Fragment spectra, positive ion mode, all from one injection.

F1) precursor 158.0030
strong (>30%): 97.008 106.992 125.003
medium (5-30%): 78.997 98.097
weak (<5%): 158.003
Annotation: Not annotated. Observed at 1.0 min.

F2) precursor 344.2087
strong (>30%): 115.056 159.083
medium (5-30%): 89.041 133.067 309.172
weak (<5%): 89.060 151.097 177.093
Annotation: Unassigned. Observed at 1.0 min.

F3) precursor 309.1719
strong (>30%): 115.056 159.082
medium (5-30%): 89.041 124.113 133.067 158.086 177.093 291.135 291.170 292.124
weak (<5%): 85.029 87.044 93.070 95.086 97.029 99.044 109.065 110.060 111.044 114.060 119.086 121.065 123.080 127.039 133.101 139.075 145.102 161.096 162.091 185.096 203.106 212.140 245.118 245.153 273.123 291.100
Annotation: No confident match or formula. Observed at 1.0 min.

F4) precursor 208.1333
strong (>30%): 208.134 [C12H18NO2+ precursor]
medium (5-30%): 81.034 [C5H5O+] 99.044 [C5H7O2+] 127.039 159.065 190.086 190.123 [C12H16NO+]
weak (<5%): 75.044 [C3H7O2+] 83.050 [C5H7O+] 85.029 [C4H5O2+] 87.044 [C4H7O2+] 95.049 [C6H7O+] 97.029 [C5H5O2+] 101.023 101.060 [C5H9O2+] 109.029 [C6H5O2+] 111.044 [C6H7O2+] 113.060 [C6H9O2+] 115.039 126.092 [C7H12NO+] 127.075 [C7H11O2+] 129.055 141.055 143.071 148.076 [C9H10NO+] 148.112 [C10H14N+] 149.060 [C9H9O2+] 162.091 [C10H12NO+] 162.128 [C11H16N+] 164.108 [C10H14NO+] 172.113 [C12H14N+] 173.081 180.103 [C10H14NO2+] 184.969 191.092 193.096
Annotation: Composition C12H18NO2+; not identified further. (p = 1.00). Observed at 1.0 min.

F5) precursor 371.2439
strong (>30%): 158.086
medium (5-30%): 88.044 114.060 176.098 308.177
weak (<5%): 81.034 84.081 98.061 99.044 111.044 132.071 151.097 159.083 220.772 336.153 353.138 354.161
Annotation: Unassigned. Observed at 1.0 min.

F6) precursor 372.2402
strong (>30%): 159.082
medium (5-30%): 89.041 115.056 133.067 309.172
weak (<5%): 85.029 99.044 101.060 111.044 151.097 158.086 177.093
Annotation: No confident match or formula. Observed at 1.1 min.

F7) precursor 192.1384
strong (>30%): 119.049 [C8H7O+] 192.138 [C12H18NO+ precursor]
weak (<5%): 91.054 100.076 [C5H10NO+] 109.065 160.087 174.091
Annotation: Composition C12H18NO+; not identified further. Class: Benzene and substituted derivatives. (p = 1.00). Observed at 1.1 min.

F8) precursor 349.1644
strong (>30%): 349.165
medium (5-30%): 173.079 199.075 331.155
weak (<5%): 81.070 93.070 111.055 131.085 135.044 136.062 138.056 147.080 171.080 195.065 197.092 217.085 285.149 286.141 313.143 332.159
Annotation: No confident match or formula. Observed at 1.1 min.

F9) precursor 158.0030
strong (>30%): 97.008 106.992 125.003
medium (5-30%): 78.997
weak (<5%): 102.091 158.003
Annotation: Unknown. Observed at 1.1 min.

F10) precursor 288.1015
strong (>30%): 96.068 166.074 [C8H10N2O2+•] 182.093 [C8H12N3O2+] 246.091 [C9H16N3O3S+]
medium (5-30%): 95.061 [C5H7N2+] 111.055 [C5H7N2O+] 122.071 [C6H8N3+] 135.056 [C7H7N2O+] 141.048 [C6H9N2S+] 151.032 [C7H7N2S+] 168.059 [C7H10N3S+] 186.070 [C7H12N3OS+] 192.077 [C9H10N3O2+] 224.103 [C10H14N3O3+] 225.111 228.081 [C9H14N3O2S+] 256.075 [C10H14N3O3S+] 288.101 [C11H18N3O4S+ precursor]
weak (<5%): 85.065 123.079 124.087 126.091 127.033 165.090 166.097 182.068 184.109 226.120
Annotation: Ion C11H18N3O4S+, likely [M+H]+ of C11H17N3O4S; structure open. Class: Carboxylic acids and derivatives. (p = 0.88). Observed at 1.1 min.

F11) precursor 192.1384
strong (>30%): 119.049 [C8H7O+] 192.138 [C12H18NO+ precursor]
weak (<5%): 91.054 100.076 [C5H10NO+] 109.065 174.091
Annotation: Composition C12H18NO+; not identified further. Class: Benzene and substituted derivatives. (p = 1.00). Observed at 1.2 min.

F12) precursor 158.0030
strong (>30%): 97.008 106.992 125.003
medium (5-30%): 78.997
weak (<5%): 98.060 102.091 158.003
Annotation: No confident match or formula. Observed at 1.2 min.

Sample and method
Source given for the study: environmental samples
MS platform: Q Exactive
Study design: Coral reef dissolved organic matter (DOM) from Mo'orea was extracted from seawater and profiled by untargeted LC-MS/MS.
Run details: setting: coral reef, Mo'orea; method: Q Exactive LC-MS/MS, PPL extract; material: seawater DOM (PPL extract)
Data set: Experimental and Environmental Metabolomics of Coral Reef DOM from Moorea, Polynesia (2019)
